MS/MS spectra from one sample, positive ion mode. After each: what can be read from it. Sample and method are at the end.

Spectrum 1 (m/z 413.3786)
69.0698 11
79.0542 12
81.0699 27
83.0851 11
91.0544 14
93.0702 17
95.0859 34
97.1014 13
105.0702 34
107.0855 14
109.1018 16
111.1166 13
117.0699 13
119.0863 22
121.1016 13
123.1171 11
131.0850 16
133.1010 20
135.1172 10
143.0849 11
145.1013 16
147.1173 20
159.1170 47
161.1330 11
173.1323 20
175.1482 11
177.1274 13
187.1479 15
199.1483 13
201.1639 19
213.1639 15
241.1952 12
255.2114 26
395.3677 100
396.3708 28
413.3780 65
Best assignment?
Level 3: related to the [M+H-H2O]+ ion of 7alpha-Hydroxycholesterol, CC(C)CCCC(C)C1CCC2C3C(O)C=C4CC(O)CCC4(C)C3CCC12C, with +C2H4 (+28.0313 Da). 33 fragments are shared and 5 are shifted. That gives C29H49O+. The scaffold is a hypothesis. Retention 1115 s.

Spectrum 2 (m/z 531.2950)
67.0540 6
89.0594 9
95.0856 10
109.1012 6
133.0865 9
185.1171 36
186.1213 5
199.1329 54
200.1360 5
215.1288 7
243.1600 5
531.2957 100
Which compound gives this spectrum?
The ion is best explained as C30H43O8+. Retention 847 s.

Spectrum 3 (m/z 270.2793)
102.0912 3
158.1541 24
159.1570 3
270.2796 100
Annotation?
Peaks explained: 158.1541 C9H20NO+, 102.0912 C5H12NO+. Ion C17H36NO+, likely [M+H]+ of C17H35NO; structure open. Confidence 0.98. Retention 1016 s.
Chance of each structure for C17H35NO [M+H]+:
  0.14 N-octylnonanamide, CCCCCCCCNC(=O)CCCCCCCC
  0.09 N-(2-ethylhexyl)-3,5,5-trimethylhexanamide, CCCCC(CC)CNC(=O)CC(C)CC(C)(C)C
  0.06 7-methyl-N-octyloctanamide, CCCCCCCCNC(=O)CCCCCC(C)C
  0.71 something else

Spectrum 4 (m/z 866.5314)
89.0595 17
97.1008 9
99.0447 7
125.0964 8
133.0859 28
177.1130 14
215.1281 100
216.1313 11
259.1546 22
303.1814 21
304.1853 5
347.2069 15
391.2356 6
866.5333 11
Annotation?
Ion C39H80NO19+, likely [M+NH4]+ of C39H76O19; structure open. Confidence 0.94. Retention 695 s.
Chance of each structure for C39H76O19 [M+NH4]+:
  0.20 O=C(O)CCCCCCCC(=O)OCCOCCOCCOCCOCCOCCOCCOCCOCCOCCOCCOCCOCCOCCOCCO (in silico)
  0.80 something else

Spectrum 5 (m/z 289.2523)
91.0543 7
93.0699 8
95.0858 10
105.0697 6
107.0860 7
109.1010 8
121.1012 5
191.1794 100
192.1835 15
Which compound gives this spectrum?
Composition C20H33O+; not identified further. Confidence 1.00. Retention 1034 s.

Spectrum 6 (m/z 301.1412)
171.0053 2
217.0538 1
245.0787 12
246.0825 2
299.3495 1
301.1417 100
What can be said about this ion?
Ion C16H22NaO4+, likely [M+Na]+ of C16H22O4; structure open. Confidence 0.92. Retention 967 s.
Chance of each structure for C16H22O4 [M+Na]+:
  0.44 Dibutyl phthalate, CCCCOC(=O)c1ccccc1C(=O)OCCCC
  0.18 Diisobutyl phthalate, CC(C)COC(=O)c1ccccc1C(=O)OCC(C)C
  0.38 something else

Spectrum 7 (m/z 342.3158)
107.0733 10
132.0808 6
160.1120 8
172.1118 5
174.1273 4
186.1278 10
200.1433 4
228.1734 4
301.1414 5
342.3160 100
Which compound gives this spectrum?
Fragments: 186.1278 C13H16N+, 172.1118 C12H14N+, 160.1120 C11H14N+, 132.0808 C9H10N+. Ion formula probably C24H40N+. Confidence 0.76. Retention 984 s.

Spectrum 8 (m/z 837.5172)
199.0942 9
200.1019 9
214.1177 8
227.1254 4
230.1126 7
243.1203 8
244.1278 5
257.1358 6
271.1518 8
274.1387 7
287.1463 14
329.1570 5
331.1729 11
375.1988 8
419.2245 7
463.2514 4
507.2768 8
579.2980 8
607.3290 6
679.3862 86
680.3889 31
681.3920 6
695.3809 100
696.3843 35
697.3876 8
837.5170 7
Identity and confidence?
Unassigned. Retention 1102 s.

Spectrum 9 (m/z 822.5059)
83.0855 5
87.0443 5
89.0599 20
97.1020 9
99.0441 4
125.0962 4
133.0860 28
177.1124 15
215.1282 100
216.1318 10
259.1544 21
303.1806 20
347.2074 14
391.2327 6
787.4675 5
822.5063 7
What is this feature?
Main product ions: 259.1544 C13H23O5+, 215.1282 C11H19O4+, 133.0860 C6H13O3+. Ion C37H76NO18+, likely [M+NH4]+ of C37H72O18; structure open. Confidence 0.93. Retention 689 s.
Chance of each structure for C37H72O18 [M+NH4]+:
  0.17 O=C(O)CCCCCCCC(=O)OCCOCCOCCOCCOCCOCCOCCOCCOCCOCCOCCOCCOCCOCCO (in silico)
  0.83 something else

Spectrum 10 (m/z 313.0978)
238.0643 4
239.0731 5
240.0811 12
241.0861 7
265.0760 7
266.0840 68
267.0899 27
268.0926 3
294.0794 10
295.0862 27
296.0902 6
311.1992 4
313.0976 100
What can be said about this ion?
Main product ions: 295.0862 C20H11N2O+, 240.0811 C18H10N+. Ion C20H13N2O2+, likely [M+H]+ of C20H12N2O2; structure open. Confidence 0.98. Retention 941 s.
Chance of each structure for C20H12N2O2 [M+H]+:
  0.19 5,8-dihydroquinolino[4,3-b]acridine-6,13-dione, O=c1c2ccccc2[nH]c2cc3c(=O)[nH]c4ccccc4c3cc12
  0.13 5,12-dihydroquinolino[4,3-j]phenanthridine-6,13-dione, O=c1[nH]c2ccccc2c2cc3c(=O)[nH]c4ccccc4c3cc12
  0.10 O=c1[nH]c2ccccc2c2c1c(=O)[nH]c1c3ccccc3ccc12
  0.07 Quinacridone, O=c1c2ccccc2[nH]c2cc3c(=O)c4ccccc4[nH]c3cc12
  0.04 5,13-dihydroquinolino[2,3-a]acridine-8,14-dione, O=c1c2ccccc2[nH]c2c1ccc1[nH]c3ccccc3c(=O)c12
  0.47 something else

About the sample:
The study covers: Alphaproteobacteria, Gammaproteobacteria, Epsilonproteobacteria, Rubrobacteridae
Mass spectrometer: maXis
Extract: acetone extract of biomass
Method: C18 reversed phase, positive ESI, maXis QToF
Material: bacterial cells
Title: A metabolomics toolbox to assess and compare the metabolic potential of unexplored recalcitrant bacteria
